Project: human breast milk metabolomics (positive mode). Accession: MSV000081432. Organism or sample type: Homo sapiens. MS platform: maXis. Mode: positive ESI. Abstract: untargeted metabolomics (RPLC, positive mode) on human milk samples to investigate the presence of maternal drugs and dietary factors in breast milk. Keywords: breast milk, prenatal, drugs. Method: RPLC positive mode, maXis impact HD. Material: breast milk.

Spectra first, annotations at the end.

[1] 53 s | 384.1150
136.063:16[C5H6N5+] 148.063:5[C6H6N5+] 162.078:34 188.058:26 192.051:29 206.068:18 216.053:4[C9H6N5O2+] 234.062:23 252.073:100[C9H10N5O4+] 253.076:11
[2] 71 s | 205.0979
91.056:7[C7H7+] 103.055:6 115.055:25[C9H7+] 116.059:6 117.058:30 118.066:100[C8H8N+] 119.068:10 130.065:18[C9H8N+ indolylmethyl (quinolinium)] 131.068:6 132.082:29[C9H10N+] 133.087:8 142.067:24[C10H8N+] 143.073:56 144.042:4 144.081:34[C10H10N+] 146.061:50[C9H8NO+] 147.064:10 159.092:11[C10H11N2+ tryptophan immonium] 160.079:5 170.060:18[C11H8NO+] 188.071:14[C11H10NO2+]
[3] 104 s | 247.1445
116.061:6 117.069:5[C9H9+] 118.066:79[C8H8N+] 119.067:16 142.066:14[C10H8N+] 143.074:16 144.080:38[C10H10N+] 146.061:100[C9H8NO+] 147.064:12 155.062:5 170.062:22[C11H8NO+] 188.070:38[C11H10NO2+] 189.074:6
[4] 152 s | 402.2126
84.080:5[C5H10N+] 102.092:11[C5H12NO+] 123.118:16[C9H15+] 145.051:25[C6H9O4+] 146.052:5 202.108:100[C9H16NO4+] 203.112:7 228.122:5[C11H18NO4+] 402.211:10[precursor]
[5] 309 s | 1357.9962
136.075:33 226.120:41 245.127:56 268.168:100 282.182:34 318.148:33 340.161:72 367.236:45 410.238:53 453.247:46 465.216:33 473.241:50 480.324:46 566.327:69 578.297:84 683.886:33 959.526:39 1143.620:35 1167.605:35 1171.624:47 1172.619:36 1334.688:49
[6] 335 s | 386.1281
106.066:6[C7H8N+] 108.045:8[C6H6NO+] 153.077:6[C6H9N4O+] 156.011:6[C6H6NO2S+] 157.048:6 202.098:7[C11H12N3O+] 214.085:6 215.092:9[C11H11N4O+] 229.109:100[C12H13N4O+] 230.116:49 231.124:48[C12H15N4O+] 232.125:6 294.076:5 305.131:4 320.153:5[C18H18N5O+] 386.127:42[precursor]
[7] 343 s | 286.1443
115.054:33[C9H7+] 135.045:34[C8H7O2+] 136.047:6 143.049:27[C10H7O+] 151.100:7 159.044:12[C10H7O2+] 171.044:28[C11H7O2+] 172.048:4 173.059:10[C11H9O2+] 201.055:100[C12H9O3+] 202.059:18 286.144:8[precursor]
[8] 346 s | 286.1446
115.054:37[C9H7+] 135.044:36[C8H7O2+] 143.049:33[C10H7O+] 144.053:7 151.098:6 159.046:6[C10H7O2+] 171.045:30[C11H7O2+] 173.060:10[C11H9O2+] 201.056:100[C12H9O3+] 202.058:14 286.144:8[precursor]
[9] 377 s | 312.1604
103.054:12[C8H7+] 112.076:5[C6H10NO+] 115.054:7[C9H7+] 131.050:19[C9H7O+] 138.092:4[C8H12NO+] 141.071:100[C11H9+] 142.072:10 159.045:5[C10H7O2+] 161.058:6 164.108:4[C10H14NO+] 169.066:93[C12H9O+] 170.069:13 197.061:46[C13H9O2+] 198.064:5 199.076:18[C13H11O2+] 227.071:38[C14H11O3+] 228.075:4 293.211:16
[10] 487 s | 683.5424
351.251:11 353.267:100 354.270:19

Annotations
1 (384.1150): Formula C14H17N5O8, ion [M+H]+. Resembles S-N6-succinyladenosine (O=C(O)CC(Nc1ncnc2c1ncn2C1OC(CO)C(O)C1O)C(=O)O) but not peak for peak; possibly an isomer. Belongs to Nucleosides, nucleotides, and analogues / Purine nucleosides.
2 (205.0979): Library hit: Tryptophan; C11H12N2O2; [M+H]+; NC(Cc1c[nH]c2ccccc12)C(=O)O. Compound class: Organoheterocyclic compounds / Indoles and derivatives.
3 (247.1445): Ion formula C14H19N2O2+; adduct and structure open. Likely class: Carboxylic acids and derivatives.
4 (402.2126): Likely formula C19H31NO8 ([M+H]+, ion C19H32NO8+). Likely class: Carboxylic acids and derivatives.
Ranked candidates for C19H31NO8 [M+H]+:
  CC1(C)CC(OC(=O)CCC(=O)O)CC(C)(C)N1CCOC(=O)CCC(=O)O (in silico), p=22%
  something else, p=78%
5 (1357.9962): No annotation.
6 (386.1281): Likely formula C18H19N5O3S ([M+H]+, ion C18H20N5O3S+). Likely class: Benzene and substituted derivatives.
Ranked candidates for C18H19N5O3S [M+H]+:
  Nc1ccc(S(=O)(=O)Nc2nc3ccccc3nc2N2CCOCC2)cc1, p=11%
  something else, p=89%
7 (286.1443): Piperine, C17H19NO3, [M+H]+, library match (level 2). SMILES O=C(C=CC=Cc1ccc2c(c1)OCO2)N1CCCCC1. Class: Alkaloids and derivatives.
8 (286.1446): Neutral formula C17H19NO3 ([M+H]+); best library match Piperine, SMILES O=C(C=CC=Cc1ccc2c(c1)OCO2)N1CCCCC1. Class: Alkaloids and derivatives.
9 (312.1604): Ion formula C19H22NO3+; adduct and structure open. Likely class: Benzodioxoles.
10 (683.5424): Ion formula C38H76NaO8+; adduct and structure open.
